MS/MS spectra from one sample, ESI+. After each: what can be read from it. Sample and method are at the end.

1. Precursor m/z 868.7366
- TOP [above 70% of base peak]: 868.7326 [C55H98NO6+ precursor]
- HIGH [30-70%]: 571.4701 [C37H63O4+],573.4849,597.4852 [C39H65O4+],851.7083
- MID [10-30%]: 599.5008
- LOW [below 10%]: 261.2215 [C18H29O+],337.2739 [C21H37O3+],547.4706 [C35H63O4+],569.4539,575.5013 [C37H67O4+],595.4678,833.6980,865.9595
Which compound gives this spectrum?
[M+NH4]+ of TG 52:6, C55H94O6 (rule-based lipid annotation). RT 587 s.

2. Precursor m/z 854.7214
- TOP [above 70% of base peak]: 854.7194 [C54H96NO6+ precursor]
- MID [10-30%]: 509.4556 [C32H61O4+],535.4706 [C34H63O4+]
- LOW [below 10%]: 313.2747 [C19H37O3+],533.4528,549.4870 [C35H65O4+],581.4551 [C38H61O4+],583.4741 [C38H63O4+],595.4721 [C39H63O4+],597.4867 [C39H65O4+],599.5092,601.5223 [C39H69O4+],609.4788 [C39H63NO4+•],837.6914
Identity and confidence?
triacylglycerol; TG 51:6; C54H92O6; [M+NH4]+. RT 589 s.

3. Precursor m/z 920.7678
- TOP [above 70% of base peak]: 920.7632 [C59H102NO6+ precursor]
- HIGH [30-70%]: 599.5005,623.5004,903.7385
- MID [10-30%]: 573.4854 [C37H65O4+],575.5003,601.5166 [C39H69O4+],647.5003,649.5162
- LOW [below 10%]: 313.2541 [C22H33O+],337.2736 [C21H37O3+],621.4861 [C41H65O4+],625.5157,885.7325 [C59H97O5+]
Annotation?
Level 4: C59H102NO6+. RT 597 s.

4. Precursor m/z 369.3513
- TOP [above 70% of base peak]: 369.3511 [C27H45+ precursor]
- HIGH [30-70%]: 161.1327 [C12H17+]
- MID [10-30%]: 95.0868,109.1020 [C8H13+],135.1171 [C10H15+],147.1170 [C11H15+],149.1325 [C11H17+],175.1483 [C13H19+],215.1797 [C16H23+],243.2110 [C18H27+]
- LOW [below 10%]: 81.0716,133.1016 [C10H13+],259.2421 [C19H31+],287.2737 [C21H35+]
Which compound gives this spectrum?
Ion formula C27H45+; adduct and structure open. Confidence 1.00. RT 635 s.

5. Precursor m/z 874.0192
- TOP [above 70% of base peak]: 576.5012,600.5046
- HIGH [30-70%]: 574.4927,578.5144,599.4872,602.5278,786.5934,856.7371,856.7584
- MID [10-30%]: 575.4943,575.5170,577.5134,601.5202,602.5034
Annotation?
No annotation. RT 636 s.

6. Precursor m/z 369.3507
- TOP [above 70% of base peak]: 369.3512 [C27H45+ precursor]
- HIGH [30-70%]: 147.1178 [C11H15+],161.1334 [C12H17+]
- MID [10-30%]: 81.0719,95.0870,109.1026,133.1019 [C10H13+],135.1177 [C10H15+],149.1332 [C11H17+],175.1488 [C13H19+],215.1806 [C16H23+],243.2113 [C18H27+],257.2273 [C19H29+],259.2429 [C19H31+]
Best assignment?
Ion formula C27H45+; adduct and structure open. Possibly formed in the source. Confidence 1.00. RT 658 s.

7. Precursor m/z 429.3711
- TOP [above 70% of base peak]: 429.3715 [C29H49O2+ precursor]
- MID [10-30%]: 165.0909 [C10H13O2+]
- LOW [below 10%]: 88.1141,102.1273,149.0955 [C10H13O+],163.1134,175.1120 [C12H15O+],177.0907 [C11H13O2+],191.1047,205.1219 [C13H17O2+],219.1352,373.3087 [C25H41O2+],383.3351,401.3423 [C27H45O2+]
Annotation?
Ion formula C29H49O2+; adduct and structure open. Likely class: Prenol lipids. Confidence 0.99. RT 680 s.
Ranked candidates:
- Cc1c(C)c2c(c(C)c1O)C=CC(C)(CCCC(C)CCCC(C)CCCC(C)C)O2 as [M+H]+, p=12%
- Tocopherylquinone, CC1=C(C)C(=O)C(CCC(C)(O)CCCC(C)CCCC(C)CCCC(C)C)=C(C)C1=O as [M+H-H2O]+, p=9%
- Cc1c(C)c2c(c(C)c1O)CCC(C)(CCCC(C)CCCC(C)CCCC(C)(C)O)O2 as [M+H-H2O]+, p=4%
- 13-hydroxy-alpha-tocopherol, Cc1c(C)c2c(c(C)c1O)CCC(C)(CCCC(C)CCCC(C)CCCC(C)CO)O2 as [M+H-H2O]+, p=3%
- other, p=72%

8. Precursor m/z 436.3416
- TOP [above 70% of base peak]: 436.3404 [C26H46NO4+ precursor]
- HIGH [30-70%]: 149.0229 [C8H5O3+],391.2830 [C24H39O4+]
- MID [10-30%]: 88.1132,102.1288
- LOW [below 10%]: 113.1340,167.0336 [C8H7O4+],275.1552,279.1612 [C16H23O4+],353.1968,376.2007,376.2907,419.3135,419.3473
Best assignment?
Ion formula C26H46NO4+; adduct and structure open. Confidence 1.00. RT 697 s.

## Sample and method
Source: Rattus norvegicus
Study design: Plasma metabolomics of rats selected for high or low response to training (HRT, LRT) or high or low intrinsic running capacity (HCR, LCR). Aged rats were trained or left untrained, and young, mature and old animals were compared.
Strain: high responder to training (HRT)
Method: RP LC-QTOF
Treatment: untrained control
Time: 106 week of age
Sex: Female
Material: plasma
Data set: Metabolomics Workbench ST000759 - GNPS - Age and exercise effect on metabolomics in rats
